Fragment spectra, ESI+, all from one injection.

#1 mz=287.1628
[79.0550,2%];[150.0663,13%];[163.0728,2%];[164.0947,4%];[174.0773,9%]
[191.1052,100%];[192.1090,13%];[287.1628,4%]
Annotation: Level 2: abacavir | C14H18N6O | [M+H]+ | Nc1nc(NC2CC2)c2ncn(C3C=CC(CO)C3)c2n1 No standard was run, so an isomer is possible. (Nucleosides, nucleotides, and analogues > Nucleoside and nucleotide analogues). Retention time: 152 s.

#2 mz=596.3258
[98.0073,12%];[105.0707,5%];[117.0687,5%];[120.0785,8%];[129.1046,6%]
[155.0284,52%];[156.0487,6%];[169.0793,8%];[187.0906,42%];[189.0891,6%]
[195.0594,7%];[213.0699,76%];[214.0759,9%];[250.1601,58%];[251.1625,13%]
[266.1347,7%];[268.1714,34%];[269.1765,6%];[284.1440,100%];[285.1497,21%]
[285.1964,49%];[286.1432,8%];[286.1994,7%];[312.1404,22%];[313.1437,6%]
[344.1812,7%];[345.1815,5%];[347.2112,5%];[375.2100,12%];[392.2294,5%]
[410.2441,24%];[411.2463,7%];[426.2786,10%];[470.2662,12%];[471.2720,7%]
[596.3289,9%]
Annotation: Ion C32H46N5O4S+, likely [M+H]+ of C32H45N5O4S; structure open. Retention time: 265 s.
Candidates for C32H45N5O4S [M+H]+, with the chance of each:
  CC(C)C(NC(=O)N(C)Cc1csc(C(C)(C)O)n1)C(=O)NC(Cc1ccccc1)CC(O)C(N)Cc1ccccc1 (55%)
  CC(C)C1=NC(CN(C)C(=O)NC(C(=O)NC(Cc2ccccc2)CC(O)C(N)Cc2ccccc2)C(C)C)=CS1=O (4%)
  CC(C)c1scc(CN(C)C(=O)NC(C(=O)NC(Cc2ccccc2)CC(O)C(N)Cc2ccccc2)C(C)C)[n+]1[O-] (3%)
  something else (38%)

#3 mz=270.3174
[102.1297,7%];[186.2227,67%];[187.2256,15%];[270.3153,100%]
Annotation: Fragment formulas: 186.2227 C12H28N+, 102.1297 C6H16N+. Ion formula C18H40N+; adduct and structure open. Class: Organonitrogen compounds. Retention time: 347 s.

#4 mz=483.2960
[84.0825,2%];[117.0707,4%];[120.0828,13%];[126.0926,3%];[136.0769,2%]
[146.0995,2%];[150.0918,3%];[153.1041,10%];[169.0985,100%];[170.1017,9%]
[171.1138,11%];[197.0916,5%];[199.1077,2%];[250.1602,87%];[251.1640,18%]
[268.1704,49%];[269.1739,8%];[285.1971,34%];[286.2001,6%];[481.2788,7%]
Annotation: No annotation. Retention time: 218 s.

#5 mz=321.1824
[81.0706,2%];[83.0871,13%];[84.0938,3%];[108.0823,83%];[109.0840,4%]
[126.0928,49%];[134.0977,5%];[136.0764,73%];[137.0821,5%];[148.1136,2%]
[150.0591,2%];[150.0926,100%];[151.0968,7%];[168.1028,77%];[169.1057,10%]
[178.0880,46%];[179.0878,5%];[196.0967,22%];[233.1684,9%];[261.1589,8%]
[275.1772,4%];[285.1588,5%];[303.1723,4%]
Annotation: Ion C17H25N2O4+, likely [M+H]+ of C17H24N2O4; structure open. Retention time: 239 s.

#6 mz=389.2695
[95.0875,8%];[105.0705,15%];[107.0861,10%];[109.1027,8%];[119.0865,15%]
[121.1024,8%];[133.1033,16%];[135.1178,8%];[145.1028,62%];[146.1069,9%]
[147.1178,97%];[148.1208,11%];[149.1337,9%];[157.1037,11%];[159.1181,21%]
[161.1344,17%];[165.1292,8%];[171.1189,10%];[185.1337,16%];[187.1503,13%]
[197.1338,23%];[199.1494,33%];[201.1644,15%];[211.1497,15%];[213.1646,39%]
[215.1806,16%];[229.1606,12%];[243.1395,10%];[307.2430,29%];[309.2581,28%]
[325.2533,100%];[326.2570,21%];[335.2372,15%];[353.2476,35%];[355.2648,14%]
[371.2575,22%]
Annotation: Ion formula C24H37O4+; adduct and structure open. Class: Steroids and steroid derivatives. Retention time: 342 s.

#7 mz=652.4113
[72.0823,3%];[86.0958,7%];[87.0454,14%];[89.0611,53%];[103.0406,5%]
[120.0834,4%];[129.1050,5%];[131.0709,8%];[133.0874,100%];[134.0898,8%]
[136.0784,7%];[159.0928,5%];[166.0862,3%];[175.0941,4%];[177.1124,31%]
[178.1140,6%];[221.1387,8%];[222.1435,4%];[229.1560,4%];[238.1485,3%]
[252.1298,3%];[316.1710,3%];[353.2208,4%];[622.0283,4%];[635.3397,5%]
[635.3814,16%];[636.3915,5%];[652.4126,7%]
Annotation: Ion formula C28H62NO15+; adduct and structure open. Class: Organooxygen compounds. Retention time: 211 s.

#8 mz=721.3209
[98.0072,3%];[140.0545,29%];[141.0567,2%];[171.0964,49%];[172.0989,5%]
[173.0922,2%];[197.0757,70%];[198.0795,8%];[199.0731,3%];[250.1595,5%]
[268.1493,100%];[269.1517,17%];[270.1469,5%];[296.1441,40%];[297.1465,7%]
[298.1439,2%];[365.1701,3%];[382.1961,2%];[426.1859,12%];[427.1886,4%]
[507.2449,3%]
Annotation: Neutral formula C37H48N6O5S2 ([M+H]+); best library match Ritonavir, SMILES CC(C)c1nc(CN(C)C(=O)NC(C(=O)NC(Cc2ccccc2)CC(O)C(Cc2ccccc2)NC(=O)OCc2cncs2)C(C)C)cs1. No standard was run, so an isomer is possible. Belongs to Organic acids and derivatives > Carboxylic acids and derivatives. Retention time: 362 s.

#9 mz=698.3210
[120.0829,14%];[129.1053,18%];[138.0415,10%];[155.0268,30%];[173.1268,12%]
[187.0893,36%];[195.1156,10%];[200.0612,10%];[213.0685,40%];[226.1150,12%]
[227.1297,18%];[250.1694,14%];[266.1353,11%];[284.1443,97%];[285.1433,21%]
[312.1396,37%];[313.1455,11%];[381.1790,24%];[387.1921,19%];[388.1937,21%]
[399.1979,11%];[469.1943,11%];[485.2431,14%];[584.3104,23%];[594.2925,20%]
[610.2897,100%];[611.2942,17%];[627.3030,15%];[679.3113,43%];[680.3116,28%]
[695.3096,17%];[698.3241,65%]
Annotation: C39H48F3NO5P+ fits the precursor and fragments; [M+H]+ of C39H47F3NO5P. Structure not assigned. Retention time: 300 s.

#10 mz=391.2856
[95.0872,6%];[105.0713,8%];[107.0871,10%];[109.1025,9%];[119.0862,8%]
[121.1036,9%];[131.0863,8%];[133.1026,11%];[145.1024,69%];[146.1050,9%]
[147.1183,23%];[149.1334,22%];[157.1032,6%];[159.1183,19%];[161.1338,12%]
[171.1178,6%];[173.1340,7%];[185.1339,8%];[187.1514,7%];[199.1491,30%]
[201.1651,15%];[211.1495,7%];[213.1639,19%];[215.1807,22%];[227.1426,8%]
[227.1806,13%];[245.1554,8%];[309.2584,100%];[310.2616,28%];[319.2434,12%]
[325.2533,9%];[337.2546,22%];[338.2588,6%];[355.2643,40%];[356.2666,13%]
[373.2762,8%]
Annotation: Neutral formula C24H38O4 ([M+H]+); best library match 12-Ketolithocholic acid, SMILES CC(CCC(=O)O)C1CCC2C3CCC4CC(O)CCC4(C)C3CC(=O)C12C. Retention time: 339 s.

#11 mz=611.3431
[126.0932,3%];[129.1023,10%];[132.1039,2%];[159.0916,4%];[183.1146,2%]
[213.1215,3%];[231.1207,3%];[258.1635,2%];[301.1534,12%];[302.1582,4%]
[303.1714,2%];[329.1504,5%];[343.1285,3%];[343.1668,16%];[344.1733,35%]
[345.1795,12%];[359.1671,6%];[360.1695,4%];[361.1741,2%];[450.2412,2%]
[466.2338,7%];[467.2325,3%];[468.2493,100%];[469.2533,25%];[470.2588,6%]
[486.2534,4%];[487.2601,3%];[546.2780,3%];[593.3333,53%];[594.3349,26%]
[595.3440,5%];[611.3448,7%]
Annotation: Fragment formulas: 593.3333 C33H45N4O6+, 468.2493 C26H34N3O5+, 466.2338 C26H32N3O5+, 344.1733 C16H26NO7+, 301.1534 C12H21N4O5+, 129.1023 C6H13N2O+. Ion C33H47N4O7+, likely [M+H]+ of C33H46N4O7; structure open. Class: Tetrapyrroles and derivatives. Retention time: 241 s.
Candidates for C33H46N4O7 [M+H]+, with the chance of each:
  CCC1C(C=C2NC(Cc3[nH]c(CC4NC(=O)C(C(C)O)=C4C)c(C)c3CCC(=O)O)=C(CCC(=O)O)C2C)NC(=O)C1C (6%)
  CC=C1C(O)NC(Cc2[nH]c(C=c3[nH]c(=C(O)C4NC(=O)C(C)C4CC)c(C)c3CCC(=O)O)c(CCC(=O)O)c2C)C1C (6%)
  something else (88%)

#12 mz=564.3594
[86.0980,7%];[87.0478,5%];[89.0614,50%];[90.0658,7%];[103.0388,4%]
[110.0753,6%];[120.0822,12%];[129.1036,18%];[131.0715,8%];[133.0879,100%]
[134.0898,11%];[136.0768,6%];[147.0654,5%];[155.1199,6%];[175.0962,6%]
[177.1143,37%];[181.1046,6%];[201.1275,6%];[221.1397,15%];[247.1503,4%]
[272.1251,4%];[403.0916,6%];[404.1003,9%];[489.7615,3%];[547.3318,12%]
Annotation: Ion formula C24H54NO13+; adduct and structure open. Class: Organooxygen compounds. Retention time: 201 s.

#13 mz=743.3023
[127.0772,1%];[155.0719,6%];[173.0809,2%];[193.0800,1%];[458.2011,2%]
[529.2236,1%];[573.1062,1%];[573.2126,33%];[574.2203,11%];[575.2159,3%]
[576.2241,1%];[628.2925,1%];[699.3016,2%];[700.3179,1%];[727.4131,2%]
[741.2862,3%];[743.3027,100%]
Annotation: C37H48N6O5S2, seen as [M+Na]+. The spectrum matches Ritonavir, CC(C)c1nc(CN(C)C(=O)NC(C(=O)NC(Cc2ccccc2)CC(O)C(Cc2ccccc2)NC(=O)OCc2cncs2)C(C)C)cs1 (MSI level 2). Compound class: Organic acids and derivatives > Carboxylic acids and derivatives. Retention time: 364 s.

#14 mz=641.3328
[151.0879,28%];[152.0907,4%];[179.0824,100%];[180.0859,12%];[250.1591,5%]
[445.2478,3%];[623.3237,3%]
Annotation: Ion C37H45N4O6+, likely [M+H]+ of C37H44N4O6; structure open. Class: Benzene and substituted derivatives. Retention time: 310 s.

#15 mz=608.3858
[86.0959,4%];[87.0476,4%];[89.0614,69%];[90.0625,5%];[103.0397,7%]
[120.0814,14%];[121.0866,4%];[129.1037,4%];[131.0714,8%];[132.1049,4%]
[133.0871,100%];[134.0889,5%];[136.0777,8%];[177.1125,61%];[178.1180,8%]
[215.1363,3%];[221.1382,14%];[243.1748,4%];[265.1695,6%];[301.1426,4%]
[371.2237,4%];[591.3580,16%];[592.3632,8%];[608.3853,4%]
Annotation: Level 3: C26H54O14 | [M+NH4]+ | HO-PEG13-OH or isomer | OCCOCCOCCOCCOCCOCCOCCOCCOCCOCCOCCOCCOCCO. Retention time: 206 s.

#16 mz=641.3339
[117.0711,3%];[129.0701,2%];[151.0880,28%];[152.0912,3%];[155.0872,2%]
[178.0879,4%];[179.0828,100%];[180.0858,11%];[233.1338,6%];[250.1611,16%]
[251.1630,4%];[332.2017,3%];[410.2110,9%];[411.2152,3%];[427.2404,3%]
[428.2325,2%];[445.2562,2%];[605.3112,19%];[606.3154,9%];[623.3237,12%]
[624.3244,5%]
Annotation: Main product ions: 605.3112 C37H41N4O4+, 250.1611 C18H20N+, 179.0828 C9H11N2O2+, 151.0880 C8H11N2O+. Ion C37H45N4O6+, likely [M+H]+ of C37H44N4O6; structure open. Class: Benzene and substituted derivatives. Retention time: 313 s.

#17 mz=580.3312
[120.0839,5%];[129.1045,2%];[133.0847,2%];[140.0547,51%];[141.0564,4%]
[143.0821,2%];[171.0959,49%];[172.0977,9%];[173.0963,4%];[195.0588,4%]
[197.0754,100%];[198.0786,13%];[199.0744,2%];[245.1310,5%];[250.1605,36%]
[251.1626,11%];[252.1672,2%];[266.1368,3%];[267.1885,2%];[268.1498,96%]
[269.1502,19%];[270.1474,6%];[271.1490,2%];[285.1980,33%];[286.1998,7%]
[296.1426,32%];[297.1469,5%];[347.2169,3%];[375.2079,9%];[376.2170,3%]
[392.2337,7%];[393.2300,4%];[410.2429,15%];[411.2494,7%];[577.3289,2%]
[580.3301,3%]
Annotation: Ion C32H46N5O3S+, likely [M+H]+ of C32H45N5O3S; structure open. Class: Carboxylic acids and derivatives. Retention time: 306 s.
Candidates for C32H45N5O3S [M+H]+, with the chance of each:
  CC(C)c1nc(CN(C)C(=O)NC(C(=O)NC(Cc2ccccc2)CC(O)C(N)Cc2ccccc2)C(C)C)cs1 (60%)
  something else (40%)

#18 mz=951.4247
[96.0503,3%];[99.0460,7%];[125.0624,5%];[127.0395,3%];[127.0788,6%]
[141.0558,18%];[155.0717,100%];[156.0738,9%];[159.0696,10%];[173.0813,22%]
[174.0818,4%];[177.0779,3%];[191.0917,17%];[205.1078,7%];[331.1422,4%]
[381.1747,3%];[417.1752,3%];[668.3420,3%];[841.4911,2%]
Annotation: No annotation. Retention time: 349 s.

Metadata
Species: Homo sapiens
Instrument: maXis
Preparation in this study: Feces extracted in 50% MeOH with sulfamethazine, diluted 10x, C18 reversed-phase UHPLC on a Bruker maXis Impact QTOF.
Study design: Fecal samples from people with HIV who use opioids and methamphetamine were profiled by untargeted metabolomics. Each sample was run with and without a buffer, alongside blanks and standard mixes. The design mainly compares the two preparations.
Sample: material: feces; extract: 50% methanol; method: C18 RP-UHPLC, Bruker maXis Impact; clinical group: HIV infection with opioid and methamphetamine addiction; treatment: with buffer
Project: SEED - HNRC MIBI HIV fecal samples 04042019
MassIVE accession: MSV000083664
